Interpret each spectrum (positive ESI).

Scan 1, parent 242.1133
210.087 (I=100) C9H12N3O3+ (CH4O lost)
242.113 (I=59) C10H16N3O4+ (precursor)
214.119 (I=37) C9H16N3O3+ (CO lost)
198.160 (I=10)
74.061 (I=9) C3H8NO+
143.118 (I=5) C7H15N2O+ (C3HNO3 lost)
141.066 (I=5) C6H9N2O2+
85.077 (I=4)
114.091 (I=3)
Which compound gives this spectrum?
The ion is C10H16N3O4+. Elutes at 2.8 min.

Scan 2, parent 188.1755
188.176 (I=100) C9H22N3O+ (precursor)
171.149 (I=67) C9H19N2O+ (NH3 lost)
114.092 (I=30) C6H12NO+ (C3H10N2 lost)
72.081 (I=21) C4H10N+
100.076 (I=17) C5H10NO+ (C4H12N2 lost)
58.066 (I=10) C3H8N+
131.118 (I=8) C6H15N2O+ (C3H7N lost)
112.112 (I=5) C7H14N+ (C2H8N2O lost)
183.043 (I=2)
152.121 (I=2)
Best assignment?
[M+H]+ of N8-Acetylspermidine (C9H21N3O); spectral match. CC(O)=NCCCCNCCCN Ambiguous: N1-Acetylspermidine (CC(=O)NCCCNCCCCN) fits too. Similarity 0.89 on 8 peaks. Elutes at 2.8 min.

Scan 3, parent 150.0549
150.055 (I=100) C8H8NO2+ (precursor)
94.066 (I=24) C6H8N+ (C2O2 lost)
122.060 (I=20) C7H8NO+ (CO lost)
106.065 (I=9) C7H8N+ (CO2 lost)
67.055 (I=6) C5H7+ (C3HNO2 lost)
53.039 (I=1) C4H5+ (C4H3NO2 lost)
131.930 (I=1)
90.904 (I=1)
65.039 (I=1)
Best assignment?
The ion is C8H8NO2+. Elutes at 2.9 min.
Chance of each structure for C8H9NO3 [M+H-H2O]+: 30% Pyridoxal, Cc1ncc(CO)c(C=O)c1O | 70% none of these

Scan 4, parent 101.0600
55.055 (I=100) C4H7+ (CH2O2 lost)
83.086 (I=43)
59.050 (I=22) C3H7O+ (C2H2O lost)
101.060 (I=15) C5H9O2+ (precursor)
83.050 (I=7) C5H7O+ (H2O lost)
59.931 (I=3)
Annotation?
Ion C5H9O2+, likely [M+H]+ of C5H8O2; structure open. Elutes at 2.7 min.
Chance of each structure for C5H8O2 [M+H]+: 16% 5-valerolactone, O=C1CCCCO1 | 9% pent-2-enoic acid, CCC=CC(=O)O | 5% 4-ethyloxetan-2-one, CCC1CC(=O)O1 | 70% none of these

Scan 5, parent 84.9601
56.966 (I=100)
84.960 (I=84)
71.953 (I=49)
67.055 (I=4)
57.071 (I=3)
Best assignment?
Unknown. Elutes at 2.9 min.

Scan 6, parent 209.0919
70.066 (I=100) C4H8N+
84.045 (I=29) C4H6NO+
181.097 (I=27) C9H13N2O2+ (CO lost)
209.092 (I=16) C10H13N2O3+ (precursor)
150.111 (I=6)
164.107 (I=5)
98.060 (I=4) C5H8NO+
149.108 (I=3)
92.030 (I=3)
Best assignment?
The ion is C10H13N2O3+. Likely class: Carboxylic acids and derivatives. Elutes at 2.8 min.

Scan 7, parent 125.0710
108.045 (I=100) C6H6NO+ (NH3 lost)
125.071 (I=70) C6H9N2O+ (precursor)
82.066 (I=38) C5H8N+ (HNCO lost)
80.050 (I=23) C5H6N+ (CH3NO lost)
97.076 (I=17) C5H9N2+ (CO lost)
96.045 (I=14) C5H6NO+ (CH3N lost)
53.039 (I=13) C4H5+ (C2H4N2O lost)
70.066 (I=9) C4H8N+ (C2HNO lost)
98.060 (I=5) C5H8NO+ (HCN lost)
83.930 (I=5)
102.948 (I=3)
What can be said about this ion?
The ion is C6H9N2O+. Elutes at 2.6 min.

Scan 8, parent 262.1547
86.097 (I=100) C5H12N+
177.066 (I=51) C9H9N2O2+ (C5H11N lost)
262.155 (I=40) C14H20N3O2+ (precursor)
131.060 (I=10) C8H7N2+
133.076 (I=6) C8H9N2+
What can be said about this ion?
Best ion formula, uncertain: C14H20N3O2+. Elutes at 2.7 min.

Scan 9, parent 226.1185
209.092 (I=100) C10H13N2O3+ (NH3 lost)
70.066 (I=60) C4H8N+
181.097 (I=59) C9H13N2O2+ (CH3NO lost)
149.107 (I=42) C9H13N2+ (CH3NO3 lost)
141.102 (I=24) C7H13N2O+ (C3H3NO2 lost)
208.144 (I=23)
86.097 (I=23) C5H12N+
226.120 (I=14) C10H16N3O3+ (precursor)
114.092 (I=11) C6H12NO+
209.125 (I=11)
84.045 (I=11) C4H6NO+
94.029 (I=10) C5H4NO+
109.077 (I=5) C6H9N2+
Identity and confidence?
The ion is C10H16N3O3+. Elutes at 2.8 min.
Chance of each structure for C10H15N3O3 [M+H]+: 10% NC(=O)CCC1NC(=O)C2CCCN2C1=O (in silico) | 5% 5-oxo-N-(pyrrolidine-2-carbonyl)pyrrolidine-2-carboxamide, O=C1CCC(C(=O)NC(=O)C2CCCN2)N1 | 85% none of these

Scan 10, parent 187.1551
187.155 (I=100) C8H19N4O+ (precursor)
128.107 (I=84) C7H14NO+ (CH5N3 lost)
170.129 (I=62) C8H16N3O+ (NH3 lost)
127.123 (I=32) C7H15N2+ (CH4N2O lost)
115.087 (I=12) C5H11N2O+ (C3H8N2 lost)
114.103 (I=8) C5H12N3+ (C3H7NO lost)
145.134 (I=8) C7H17N2O+ (CH2N2 lost)
72.081 (I=6) C4H10N+
129.111 (I=4)
86.061 (I=3)
Best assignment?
Ion C8H19N4O+, likely [M+H]+ of C8H18N4O; structure open. Elutes at 2.6 min.
Chance of each structure for C8H18N4O [M+H]+: 38% C3:0 Agmatine, CCC(=O)NCCCCNC(=N)N | 12% CC(=O)CNCCCCNC(=N)N | 4% CCC(=O)NC(=N)NCCCCN (in silico) | 46% none of these

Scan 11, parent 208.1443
149.107 (I=100) C9H13N2+ (C2H5NO lost)
114.092 (I=23) C6H12NO+ (C5H6N2 lost)
208.143 (I=14) C11H18N3O+ (precursor)
86.097 (I=10) C5H12N+
72.081 (I=8) C4H10N+
191.129 (I=7)
112.113 (I=5) C7H14N+ (C4H4N2O lost)
123.091 (I=5) C7H11N2+ (C4H7NO lost)
97.076 (I=4) C5H9N2+
137.108 (I=3)
84.082 (I=3)
70.066 (I=3)
What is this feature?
The ion is C11H18N3O+. Elutes at 2.8 min.

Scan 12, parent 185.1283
185.128 (I=100) C9H17N2O2+ (precursor)
110.097 (I=44) C7H12N+ (C2H5NO2 lost)
86.097 (I=42) C5H12N+ (C4H5NO2 lost)
139.086 (I=39) C7H11N2O+ (C2H6O lost)
167.082 (I=21)
100.040 (I=20) C4H6NO2+ (C5H11N lost)
84.081 (I=19) C5H10N+
56.050 (I=14) C3H6N+
153.102 (I=14) C8H13N2O+ (CH4O lost)
93.070 (I=14) C7H9+ (C2H8N2O2 lost)
70.066 (I=13) C4H8N+
102.056 (I=13) C4H8NO2+ (C5H9N lost)
69.045 (I=10) C3H5N2+
167.118 (I=10) C9H15N2O+ (H2O lost)
86.043 (I=6)
148.182 (I=6)
What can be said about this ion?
The ion is C9H17N2O2+. Elutes at 2.9 min.

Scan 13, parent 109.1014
109.102 (I=100) C8H13+ (precursor)
67.055 (I=84) C5H7+ (C3H6 lost)
67.936 (I=33)
81.070 (I=32) C6H9+ (C2H4 lost)
72.938 (I=6)
79.055 (I=6) C6H7+ (C2H6 lost)
55.055 (I=6) C4H7+ (C4H6 lost)
69.071 (I=5) C5H9+ (C3H4 lost)
107.086 (I=5)
68.050 (I=5)
68.014 (I=4)
81.045 (I=4)
90.948 (I=3)
53.039 (I=3)
Best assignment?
The ion is C8H13+. Elutes at 2.6 min.

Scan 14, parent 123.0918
123.092 (I=100) C7H11N2+ (precursor)
81.070 (I=21) C6H9+ (CH2N2 lost)
80.050 (I=8) C5H6N+ (C2H5N lost)
82.066 (I=7) C5H8N+ (C2H3N lost)
121.040 (I=6)
95.050 (I=5)
95.086 (I=4)
95.061 (I=4) C5H7N2+ (C2H4 lost)
65.039 (I=3) C5H5+ (C2H6N2 lost)
67.055 (I=3) C5H7+ (C2H4N2 lost)
79.055 (I=2) C6H7+ (CH4N2 lost)
96.045 (I=2)
111.044 (I=2)
68.050 (I=1) C4H6N+ (C3H5N lost)
57.071 (I=1) C4H9+ (C3H2N2 lost)
55.055 (I=1) C4H7+ (C3H4N2 lost)
67.042 (I=1)
108.069 (I=1)
93.070 (I=1)
106.029 (I=1)
92.030 (I=1)
Identity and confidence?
The ion is C7H11N2+. Elutes at 2.8 min.

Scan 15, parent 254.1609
254.161 (I=100) C11H20N5O2+ (precursor)
195.113 (I=64) C10H15N2O2+ (CH5N3 lost)
194.129 (I=63) C10H16N3O+ (CH4N2O lost)
86.097 (I=12) C5H12N+
237.135 (I=9) C11H17N4O2+ (NH3 lost)
169.097 (I=7) C8H13N2O2+ (C3H7N3 lost)
220.108 (I=5)
167.118 (I=5) C9H15N2O+ (C2H5N3O lost)
151.087 (I=4) C8H11N2O+
166.134 (I=3) C9H16N3+ (C2H4N2O2 lost)
70.066 (I=3) C4H8N+
212.139 (I=2)
Identity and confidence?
Ion C11H20N5O2+, likely [M+H]+ of C11H19N5O2; structure open. Elutes at 2.7 min.
Chance of each structure for C11H19N5O2 [M+H]+: 35% Verpacamide A, NC(N)=NCCCC1NC(=O)C2CCCN2C1=O | 65% none of these

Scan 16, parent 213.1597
213.159 (I=100) C11H21N2O2+ (precursor)
114.092 (I=41) C6H12NO+ (C5H9NO lost)
195.112 (I=39)
100.076 (I=17) C5H10NO+
125.071 (I=17) C6H9N2O+ (C5H12O lost)
195.076 (I=16)
143.118 (I=13) C7H15N2O+ (C4H6O lost)
84.081 (I=13) C5H10N+
139.086 (I=10) C7H11N2O+ (C4H10O lost)
153.102 (I=10) C8H13N2O+ (C3H8O lost)
86.097 (I=8) C5H12N+
70.066 (I=8) C4H8N+
151.086 (I=8) C8H11N2O+ (C3H10O lost)
72.081 (I=7) C4H10N+
84.960 (I=6)
188.001 (I=5)
What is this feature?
The ion is C11H21N2O2+. Elutes at 2.8 min.

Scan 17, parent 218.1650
86.097 (I=100) C5H12N+
218.165 (I=57) C13H20N3+ (precursor)
133.076 (I=33) C8H9N2+ (C5H11N lost)
98.097 (I=30) C6H12N+
120.081 (I=22) C8H10N+ (C5H10N2 lost)
106.066 (I=11) C7H8N+
84.081 (I=10) C5H10N+
201.139 (I=8) C13H17N2+ (NH3 lost)
118.065 (I=7) C8H8N+
144.081 (I=6) C10H10N+ (C3H10N2 lost)
159.065 (I=5)
Identity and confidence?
The ion is C13H20N3+. Elutes at 2.8 min.

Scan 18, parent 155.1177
155.118 (I=100) C8H15N2O+ (precursor)
137.107 (I=54) C8H13N2+ (H2O lost)
113.964 (I=7)
70.066 (I=5) C4H8N+ (C4H7NO lost)
127.087 (I=5) C6H11N2O+ (C2H4 lost)
86.060 (I=3) C4H8NO+ (C4H7N lost)
138.091 (I=3) C8H12NO+ (NH3 lost)
137.071 (I=3)
72.938 (I=3)
82.066 (I=3) C5H8N+ (C3H7NO lost)
What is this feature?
The ion is C8H15N2O+. Elutes at 2.9 min.

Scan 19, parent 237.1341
194.129 (I=100) C10H16N3O+ (HNCO lost)
237.135 (I=46) C11H17N4O2+ (precursor)
166.134 (I=11) C9H16N3+ (C2HNO2 lost)
220.108 (I=9) C11H14N3O2+ (NH3 lost)
86.097 (I=8) C5H12N+
209.140 (I=8) C10H17N4O+ (CO lost)
195.113 (I=7) C10H15N2O2+ (CH2N2 lost)
112.087 (I=5) C5H10N3+
70.066 (I=5) C4H8N+
125.071 (I=5) C6H9N2O+
152.119 (I=4) C8H14N3+ (C3H3NO2 lost)
219.150 (I=4)
72.081 (I=4)
114.092 (I=4)
210.938 (I=3)
Which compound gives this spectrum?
Best ion formula, uncertain: C11H17N4O2+. Elutes at 2.8 min.

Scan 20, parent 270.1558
193.097 (I=100) C10H13N2O2+ (CH7N3O lost)
252.146 (I=82) C11H18N5O2+ (H2O lost)
270.155 (I=59) C11H20N5O3+ (precursor)
235.119 (I=35) C11H15N4O2+ (H2O + NH3 lost)
211.108 (I=23) C10H15N2O3+ (CH5N3 lost)
140.071 (I=10) C7H10NO2+
246.984 (I=9)
252.170 (I=9)
114.092 (I=9) C6H12NO+
206.165 (I=7)
86.097 (I=5) C5H12N+
192.112 (I=5)
72.081 (I=3)
Which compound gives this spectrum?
Ion C11H20N5O3+, likely [M+H]+ of C11H19N5O3; structure open. Elutes at 2.7 min.
Chance of each structure for C11H19N5O3 [M+H]+: 16% N=C(N)NCCCC1NC(=O)C2(O)CCCN2C1=O (in silico) | 3% N=C(N)NCCCC1(O)NC(=O)C2CCCN2C1=O (in silico) | 81% none of these

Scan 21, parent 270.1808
270.181 (I=100) C13H24N3O3+ (precursor)
140.071 (I=61) C7H10NO2+
114.092 (I=44) C6H12NO+
252.171 (I=25) C13H22N3O2+ (H2O lost)
193.097 (I=25) C10H13N2O2+ (C3H11NO lost)
252.145 (I=22)
235.119 (I=7)
211.108 (I=7) C10H15N2O3+ (C3H9N lost)
211.144 (I=6) C11H19N2O2+ (C2H5NO lost)
72.081 (I=5) C4H10N+
125.071 (I=4) C6H9N2O+
128.107 (I=3) C7H14NO+
157.097 (I=2)
86.097 (I=2)
72.045 (I=2)
Best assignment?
Formula only (level 4): C13H23N3O3, [M+H]+. Elutes at 2.6 min.

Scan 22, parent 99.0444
71.050 (I=100) C4H7O+ (CO lost)
99.044 (I=57) C5H7O2+ (precursor)
81.070 (I=16)
57.936 (I=8)
81.034 (I=8) C5H5O+ (H2O lost)
56.943 (I=7)
57.943 (I=6)
53.039 (I=6) C4H5+ (CH2O2 lost)
79.055 (I=4)
What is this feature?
The ion is C5H7O2+. Elutes at 2.6 min.
Chance of each structure: 30% Levulinic acid, CC(=O)CCC(=O)O as [M+H-H2O]+ | 5% 2-methylbut-2-enedial, CC(C=O)=CC=O as [M+H]+ | 3% alpha-Angelica lactone, CC1=CCC(=O)O1 as [M+H]+ | 62% none of these

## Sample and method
Organism or sample type: Caenorhabditis elegans
Acquired on: Q Exactive HF
Study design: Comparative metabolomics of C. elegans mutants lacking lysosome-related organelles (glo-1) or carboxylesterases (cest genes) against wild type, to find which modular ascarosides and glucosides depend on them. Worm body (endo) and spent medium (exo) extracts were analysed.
Preparation in this study: Methanol extraction of lyophilized worm pellets or spent medium; Vanquish UHPLC, Hypersil GOLD C18, water-acetonitrile with 0.1% formic acid; Q Exactive HF, positive mode, MS2 acquisition.
Sample: material: spent medium (exo-metabolome); method: MS2 acquisition: top5; genotype: wild type (N2)
Title: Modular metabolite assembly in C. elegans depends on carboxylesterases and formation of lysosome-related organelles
